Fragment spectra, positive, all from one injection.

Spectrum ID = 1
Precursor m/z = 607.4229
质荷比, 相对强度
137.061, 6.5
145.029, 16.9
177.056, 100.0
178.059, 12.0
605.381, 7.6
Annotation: No confident match or formula. Elutes at 9.5 min.

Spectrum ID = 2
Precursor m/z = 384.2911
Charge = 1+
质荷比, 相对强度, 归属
95.086, 4.5, C7H11+
107.085, 3.2, C8H11+
109.102, 3.2, C8H13+
119.086, 3.2, C9H11+
121.102, 3.9, C9H13+
135.117, 3.8, C10H15+
137.133, 9.5, C10H17+
147.117, 4.0, C11H15+
160.113, 4.1, C11H14N+
167.094, 3.4, C9H13NO2+•
180.103, 28.4, C10H14NO2+
194.118, 6.7, C11H16NO2+
200.144, 4.0, C14H18N+
206.118, 25.9, C12H16NO2+
207.121, 3.2, 
220.134, 3.4, C13H18NO2+
232.134, 9.1, C14H18NO2+
246.150, 20.0, C15H20NO2+
247.155, 4.2, 
248.164, 3.8, 
260.165, 5.4, C16H22NO2+
384.291, 100.0, C25H38NO2+ (precursor)
Annotation: The ion is best explained as C25H38NO2+. Elutes at 9.0 min.

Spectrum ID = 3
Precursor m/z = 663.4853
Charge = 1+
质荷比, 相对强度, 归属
145.029, 16.2, C9H5O2+
177.055, 100.0, C10H9O3+
178.059, 11.3, 
Annotation: Ion formula C39H67O8+; adduct and structure open. Class: Cinnamic acids and derivatives. Elutes at 10.4 min.

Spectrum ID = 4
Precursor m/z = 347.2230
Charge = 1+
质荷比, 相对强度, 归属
85.103, 3.1, 
95.086, 5.1, C7H11+
117.034, 6.8, C8H5O+
137.060, 25.8, 
143.049, 9.2, C10H7O+
145.029, 42.2, C9H5O2+
145.065, 4.0, C10H9O+
146.032, 3.8, 
149.060, 7.2, C9H9O2+
155.144, 9.4, C10H19O+
171.044, 3.6, 
175.075, 5.4, C11H11O2+
177.055, 100.0, C10H9O3+
178.059, 9.2, 
197.154, 13.3, C12H21O2+
203.070, 9.5, C12H11O3+
297.186, 7.3, C20H25O2+
329.211, 12.4, C21H29O3+
347.223, 41.2, C21H31O4+ (precursor)
Annotation: Likely formula C21H30O4 ([M+H]+, ion C21H31O4+). Elutes at 8.5 min.
Chance of each structure for C21H30O4 [M+H]+: CCCCCCCCCC(=O)C=C(O)C=Cc1ccc(O)c(OC)c1 (0.58) | not listed (0.42)

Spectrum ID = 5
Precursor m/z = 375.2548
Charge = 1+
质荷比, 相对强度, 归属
95.087, 5.4, C7H11+
109.103, 3.8, 
117.034, 5.5, C8H5O+
137.060, 15.2, 
143.050, 8.0, C10H7O+
145.029, 38.4, C9H5O2+
145.065, 3.0, 
146.033, 3.9, 
149.061, 5.4, C9H9O2+
171.045, 3.0, 
175.076, 4.8, C11H11O2+
177.055, 100.0, C10H9O3+
178.058, 10.5, 
183.176, 4.5, C12H23O+
203.071, 7.5, C12H11O3+
225.186, 10.2, C14H25O2+
325.218, 5.0, C22H29O2+
357.244, 11.1, C23H33O3+
375.254, 39.4, C23H35O4+ (precursor)
Annotation: Ion formula C23H35O4+; adduct and structure open. Elutes at 9.2 min.

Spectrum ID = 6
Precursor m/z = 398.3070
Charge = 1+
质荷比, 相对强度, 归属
95.086, 4.5, C7H11+
109.102, 5.7, C8H13+
121.102, 3.9, C9H13+
133.102, 3.3, C10H13+
135.118, 4.3, C10H15+
137.133, 9.4, C10H17+
138.056, 7.2, C7H8NO2+
147.117, 4.1, C11H15+
174.129, 3.2, C12H16N+
194.118, 26.4, C11H16NO2+
195.122, 3.1, 
208.134, 5.6, C12H18NO2+
215.180, 3.2, C16H23+
217.196, 4.4, C16H25+
220.134, 23.9, C13H18NO2+
234.150, 4.1, C14H20NO2+
246.149, 7.4, C15H20NO2+
260.166, 21.2, C16H22NO2+
261.171, 5.8, 
262.181, 3.4, C16H24NO2+
274.180, 6.4, C17H24NO2+
398.307, 100.0, C26H40NO2+ (precursor)
Annotation: Tentative composition C26H40NO2+. Elutes at 9.2 min.

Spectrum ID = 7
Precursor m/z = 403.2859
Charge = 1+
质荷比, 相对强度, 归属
95.086, 6.6, C7H11+
109.101, 4.2, C8H13+
137.060, 13.4, 
143.048, 5.2, 
145.029, 31.3, C9H5O2+
149.060, 3.3, 
175.076, 4.8, C11H11O2+
177.055, 100.0, C10H9O3+
178.057, 11.9, 
180.103, 5.0, 
203.070, 4.3, C12H11O3+
253.220, 7.6, 
353.248, 4.5, C24H33O2+
385.276, 12.2, C25H37O3+
386.275, 4.2, 
403.286, 54.2, C25H39O4+ (precursor)
Annotation: Ion formula C25H39O4+; adduct and structure open. Elutes at 9.7 min.

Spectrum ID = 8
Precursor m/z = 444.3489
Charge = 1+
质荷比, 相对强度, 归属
95.086, 4.4, C7H11+
109.102, 9.2, C8H13+
121.102, 5.0, C9H13+
135.117, 6.6, C10H15+
147.119, 4.0, 
166.087, 28.1, C9H12NO2+
191.181, 18.4, C14H23+
217.195, 9.4, C16H25+
222.149, 100.0, C13H20NO2+
223.151, 12.9, 
235.206, 22.1, C16H27O+
236.166, 15.8, C14H22NO2+
236.212, 5.4, 
248.165, 4.6, C15H22NO2+
288.198, 10.0, C18H26NO2+
302.211, 5.7, 
368.297, 21.9, C25H38NO+
369.298, 5.1, 
426.339, 37.3, C28H44NO2+
427.341, 13.6, 
442.337, 5.5, 
444.348, 17.1, C28H46NO3+ (precursor)
Annotation: Ion formula C28H46NO3+; adduct and structure open. Elutes at 9.8 min.

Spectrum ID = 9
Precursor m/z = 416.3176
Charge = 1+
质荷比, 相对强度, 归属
109.102, 4.1, C8H13+
135.118, 4.1, C10H15+
138.055, 21.1, C7H8NO2+
191.180, 7.0, C14H23+
194.118, 100.0, C11H16NO2+
195.122, 12.1, 
208.134, 12.1, C12H18NO2+
220.134, 3.4, 
234.150, 3.1, 
235.207, 6.8, C16H27O+
260.165, 9.5, C16H22NO2+
274.181, 3.3, 
368.296, 14.0, C25H38NO+
369.300, 3.7, 
386.307, 3.5, 
398.307, 15.3, C26H40NO2+
399.311, 4.7, 
414.302, 6.6, 
416.317, 17.9, C26H42NO3+ (precursor)
Annotation: Ion formula C26H42NO3+; adduct and structure open. Elutes at 8.8 min.

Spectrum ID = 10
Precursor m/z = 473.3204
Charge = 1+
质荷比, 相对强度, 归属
249.068, 17.1, C13H14O3P+
250.071, 3.4, 
305.131, 54.2, C17H22O3P+
306.134, 10.3, 
361.194, 100.0, C21H30O3P+
362.199, 24.4, 
363.200, 3.1, 
417.258, 19.2, C25H38O3P+
418.259, 5.4, 
473.317, 3.3, C29H46O3P+ (precursor)
Annotation: Likely formula C29H45O3P ([M+H]+, ion C29H46O3P+). Class: Benzene and substituted derivatives. Elutes at 9.8 min.
Chance of each structure for C29H45O3P [M+H]+: CC(C)(C)c1ccc(OP(C)(=O)Oc2ccc(C(C)(C)C)cc2C(C)(C)C)c(C(C)(C)C)c1 (0.25) | bis(2,4-ditert-butylphenyl) methyl phosphite, COP(Oc1ccc(C(C)(C)C)cc1C(C)(C)C)Oc1ccc(C(C)(C)C)cc1C(C)(C)C (0.14) | Cc1cc(C(C)(C)C)c(OP(O)Oc2ccc(C(C)(C)C)cc2C(C)(C)C)c(C(C)(C)C)c1 (0.11) | not listed (0.50)

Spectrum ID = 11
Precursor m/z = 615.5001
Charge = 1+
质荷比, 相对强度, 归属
81.070, 7.1, C6H9+
95.086, 12.8, C7H11+
109.101, 8.6, C8H13+
121.102, 13.2, C9H13+
123.118, 8.5, C9H15+
133.102, 9.1, C10H13+
135.118, 11.8, C10H15+
147.118, 9.2, C11H15+
149.133, 9.1, C11H17+
161.132, 7.7, C12H17+
177.055, 26.6, C10H9O3+
259.208, 6.4, C18H27O+
261.223, 19.8, C18H29O+
335.259, 36.6, C21H35O3+
336.262, 7.7, 
337.274, 34.2, C21H37O3+
338.279, 8.1, 
523.455, 7.4, 
541.464, 7.3, C36H61O3+
597.492, 23.5, C39H65O4+
598.490, 11.3, 
615.501, 100.0, C39H67O5+ (precursor)
Annotation: Tentative composition C39H67O5+. Elutes at 10.0 min.

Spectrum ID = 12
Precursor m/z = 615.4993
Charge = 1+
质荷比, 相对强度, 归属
95.086, 6.6, C7H11+
107.086, 5.4, C8H11+
109.102, 8.9, C8H13+
121.102, 8.6, C9H13+
135.118, 8.9, C10H15+
147.117, 6.3, C11H15+
149.132, 9.5, 
161.134, 6.1, C12H17+
163.148, 7.5, C12H19+
243.211, 5.5, C18H27+
259.205, 6.5, 
261.221, 20.7, C18H29O+
263.236, 5.4, 
335.258, 27.5, C21H35O3+
336.265, 5.7, 
337.274, 32.8, C21H37O3+
338.278, 6.4, 
523.452, 6.7, C36H59O2+
541.462, 9.5, C36H61O3+
597.488, 23.3, C39H65O4+
598.493, 12.9, 
615.500, 100.0, C39H67O5+ (precursor)
Annotation: Tentative composition C39H67O5+. Elutes at 10.5 min.

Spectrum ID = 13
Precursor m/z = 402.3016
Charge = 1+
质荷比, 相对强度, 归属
109.102, 3.6, 
135.118, 4.5, C10H15+
152.108, 3.5, 
180.103, 100.0, C10H14NO2+
181.106, 11.1, 
191.180, 9.6, C14H23+
194.118, 11.2, C11H16NO2+
206.118, 3.9, 
217.195, 3.2, 
220.134, 3.6, 
235.206, 9.2, C16H27O+
246.149, 11.3, C15H20NO2+
260.164, 3.5, 
384.291, 18.6, C25H38NO2+
385.294, 4.8, 
402.301, 21.4, C25H40NO3+ (precursor)
Annotation: Ion formula C25H40NO3+; adduct and structure open. Elutes at 8.5 min.

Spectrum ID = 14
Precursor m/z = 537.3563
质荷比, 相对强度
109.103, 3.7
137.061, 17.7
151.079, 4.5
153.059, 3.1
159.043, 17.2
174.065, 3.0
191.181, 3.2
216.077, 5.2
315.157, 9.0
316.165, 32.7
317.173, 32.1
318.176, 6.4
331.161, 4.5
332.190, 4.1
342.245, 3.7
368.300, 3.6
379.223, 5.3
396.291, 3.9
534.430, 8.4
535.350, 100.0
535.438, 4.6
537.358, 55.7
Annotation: No confident match or formula. Elutes at 9.0 min.

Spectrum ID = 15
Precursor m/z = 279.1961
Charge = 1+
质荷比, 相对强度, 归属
103.055, 18.1, C8H7+
107.052, 3.0, 
115.051, 3.2, 
117.069, 13.1, C9H9+
122.037, 8.0, 
131.050, 65.1, C9H7O+
132.052, 4.4, 
133.066, 5.9, C9H9O+
137.060, 100.0, 
138.063, 8.6, 
145.066, 37.2, C10H9O+
155.140, 3.5, 
162.066, 7.2, 
163.077, 20.6, C10H11O2+
177.089, 17.5, 
178.096, 5.6, 
Annotation: Ion formula C17H27O3+; adduct and structure open. Class: Phenols. Elutes at 9.1 min.
Chance of each structure: Paradol, CCCCCCCC(=O)CCc1ccc(O)c(OC)c1 as [M+H]+ (0.18) | 1-(4-hydroxy-3-methoxyphenyl)decan-5-one, CCCCCC(=O)CCCCc1ccc(O)c(OC)c1 as [M+H]+ (0.11) | [6]-Gingerdiol, CCCCCC(O)CC(O)CCc1ccc(O)c(OC)c1 as [M+H-H2O]+ (0.08) | not listed (0.63)

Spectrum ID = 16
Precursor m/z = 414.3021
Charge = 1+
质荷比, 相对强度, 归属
109.102, 6.9, C8H13+
119.086, 24.0, C9H11+
121.102, 6.7, C9H13+
133.102, 13.9, C10H13+
138.056, 30.2, C7H8NO2+
145.102, 8.9, C11H13+
147.118, 9.5, C11H15+
149.097, 17.4, C10H13O+
149.133, 7.5, C11H17+
159.117, 12.2, C12H15+
189.164, 46.8, C14H21+
190.168, 8.1, 
194.118, 100.0, C11H16NO2+
195.121, 12.9, 
208.134, 10.1, C12H18NO2+
215.180, 31.7, C16H23+
220.134, 31.2, C13H18NO2+
233.191, 18.0, C16H25O+
272.165, 8.8, C17H22NO2+
396.291, 45.0, C26H38NO2+
397.294, 13.5, 
414.301, 22.7, C26H40NO3+ (precursor)
Annotation: Ion formula C26H40NO3+; adduct and structure open. Class: Prenol lipids. Elutes at 8.7 min.

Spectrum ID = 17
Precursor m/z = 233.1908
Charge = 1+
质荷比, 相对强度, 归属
105.071, 32.7, C8H9+
107.086, 11.5, C8H11+
109.102, 13.9, C8H13+
117.070, 11.7, C9H9+
119.086, 100.0, C9H11+
121.102, 15.2, C9H13+
131.087, 20.6, C10H11+
133.103, 49.3, 
135.118, 13.9, C10H15+
137.061, 19.3, 
145.102, 51.4, C11H13+
147.117, 25.3, C11H15+
149.132, 11.5, C11H17+
159.117, 67.4, C12H15+
161.131, 7.7, 
173.131, 16.3, 
175.147, 9.6, 
185.132, 8.4, C14H17+
189.165, 32.5, C14H21+
191.178, 7.7, 
215.179, 47.3, C16H23+
233.194, 8.4, 
Annotation: Ion formula C16H25O+; adduct and structure open. Elutes at 8.5 min.

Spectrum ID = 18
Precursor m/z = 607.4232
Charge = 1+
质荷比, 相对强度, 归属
145.029, 15.3, C9H5O2+
177.055, 100.0, C10H9O3+
178.059, 10.4, 
Annotation: Ion formula C35H59O8+; adduct and structure open. Class: Cinnamic acids and derivatives. Elutes at 9.4 min.

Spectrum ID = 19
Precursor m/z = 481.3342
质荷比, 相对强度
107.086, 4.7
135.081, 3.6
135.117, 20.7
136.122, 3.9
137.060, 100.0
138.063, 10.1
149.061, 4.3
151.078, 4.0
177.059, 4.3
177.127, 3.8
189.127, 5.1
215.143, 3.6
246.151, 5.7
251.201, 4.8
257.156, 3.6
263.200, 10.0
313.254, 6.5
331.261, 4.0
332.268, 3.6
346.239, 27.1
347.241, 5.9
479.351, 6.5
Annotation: No confident match or formula. Elutes at 9.1 min.

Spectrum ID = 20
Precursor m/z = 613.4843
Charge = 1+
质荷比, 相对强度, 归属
119.086, 8.2, C9H11+
121.101, 13.5, C9H13+
123.117, 12.1, C9H15+
133.102, 9.6, C10H13+
135.118, 16.6, C10H15+
147.119, 10.5, 
149.133, 16.2, C11H17+
159.119, 8.3, 
161.130, 10.9, 
173.132, 9.4, C13H17+
259.206, 15.1, C18H27O+
261.223, 27.5, C18H29O+
262.228, 9.3, 
333.244, 10.5, C21H33O3+
335.259, 47.2, C21H35O3+
336.264, 9.2, 
337.275, 13.6, C21H37O3+
521.437, 8.8, C36H57O2+
595.473, 20.4, C39H63O4+
596.474, 10.2, 
611.385, 22.2, 
613.486, 100.0, C39H65O5+ (precursor)
Annotation: Likely formula C39H64O5 ([M+H]+, ion C39H65O5+). Class: Glycerolipids. Elutes at 9.6 min.

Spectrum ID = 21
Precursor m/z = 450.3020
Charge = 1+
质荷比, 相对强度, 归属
95.086, 3.7, 
109.102, 8.2, C8H13+
121.101, 3.3, 
135.117, 6.3, C10H15+
137.060, 3.8, 
182.097, 4.5, C13H12N+
189.165, 3.1, 
191.180, 12.1, C14H23+
217.196, 4.7, C16H25+
228.102, 100.0, C14H14NO2+
229.106, 16.3, 
235.207, 12.9, C16H27O+
242.119, 11.1, C15H16NO2+
254.118, 3.5, 
268.133, 3.1, 
294.149, 10.0, C19H20NO2+
308.167, 3.2, 
402.282, 6.4, C28H36NO+
432.291, 16.4, C29H38NO2+
433.295, 5.5, 
448.287, 4.2, 
450.301, 17.4, C29H40NO3+ (precursor)
Annotation: Tentative composition C29H40NO3+. Elutes at 8.6 min.

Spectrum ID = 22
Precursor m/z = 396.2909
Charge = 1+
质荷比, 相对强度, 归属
109.102, 5.2, C8H13+
119.086, 5.6, C9H11+
131.086, 4.4, C10H11+
133.101, 7.5, C10H13+
145.102, 13.5, C11H13+
147.118, 6.7, C11H15+
159.117, 14.5, C12H15+
173.133, 8.7, C13H17+
180.103, 17.7, C10H14NO2+
189.163, 5.6, 
194.117, 12.3, C11H16NO2+
215.180, 100.0, C16H23+
216.184, 16.6, 
234.150, 5.2, C14H20NO2+
258.150, 9.3, C16H20NO2+
260.166, 7.0, C16H22NO2+
272.166, 38.5, C17H22NO2+
273.170, 7.9, 
274.182, 4.2, C17H24NO2+
286.181, 15.1, C18H24NO2+
354.280, 9.6, C24H36NO+
396.291, 56.4, C26H38NO2+ (precursor)
Annotation: Tentative composition C26H38NO2+. Co-elutes with scan 16, which gives this ion as a fragment: possibly formed in the source. Elutes at 8.6 min.

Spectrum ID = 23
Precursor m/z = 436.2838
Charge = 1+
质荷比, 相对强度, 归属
119.086, 2.7, C9H11+
133.101, 3.1, C10H13+
137.097, 1.3, 
147.117, 2.7, C11H15+
149.097, 2.7, C10H13O+
159.116, 1.6, 
189.165, 5.5, C14H21+
190.165, 1.7, 
204.100, 42.5, C10H15NNaO2+
205.103, 4.9, 
215.180, 3.1, C16H23+
230.116, 3.3, C12H17NNaO2+
233.190, 2.6, C16H25O+
392.295, 5.6, C25H39NNaO+
393.297, 2.3, 
406.274, 2.3, C25H37NNaO2+
418.273, 12.2, C26H37NNaO2+
419.277, 4.0, 
436.284, 100.0, C26H39NNaO3+ (precursor)
Annotation: Ion formula C26H39NNaO3+; adduct and structure open. Another ion of the same compound would help confirm this. Elutes at 8.6 min.

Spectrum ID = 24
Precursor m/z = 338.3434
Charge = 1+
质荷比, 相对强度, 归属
81.071, 33.4, 
83.087, 81.4, C6H11+
93.071, 37.2, C7H9+
95.087, 63.2, C7H11+
97.066, 52.3, C6H9O+
97.102, 89.7, C7H13+
100.076, 63.6, C5H10NO+
107.086, 50.2, C8H11+
109.102, 50.8, C8H13+
111.081, 56.4, C7H11O+
111.118, 37.7, C8H15+
114.092, 68.4, C6H12NO+
121.101, 74.6, C9H13+
125.097, 43.3, C8H13O+
128.107, 50.7, C7H14NO+
135.117, 100.0, C10H15+
139.112, 38.6, C9H15O+
142.123, 34.8, C8H16NO+
149.133, 67.4, C11H17+
303.306, 41.0, C22H39+
321.316, 36.8, C22H41O+
338.343, 90.1, C22H44NO+ (precursor)
Annotation: Ion formula C22H44NO+; adduct and structure open. Elutes at 9.7 min.

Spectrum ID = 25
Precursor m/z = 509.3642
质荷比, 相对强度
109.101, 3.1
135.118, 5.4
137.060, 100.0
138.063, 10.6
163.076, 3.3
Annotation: No annotation. Elutes at 10.0 min.

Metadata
Source given for the study: food metagenome
Instrument: maXis
Preparation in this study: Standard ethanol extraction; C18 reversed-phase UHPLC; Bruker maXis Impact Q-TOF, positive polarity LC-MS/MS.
Extract: ethanol
Material: raw ginger
Method: C18 RP-UHPLC, positive mode LC-MS/MS, Bruker maXis Impact
Project: GFOP - Food - Plate2 fruit vegetable
Accession: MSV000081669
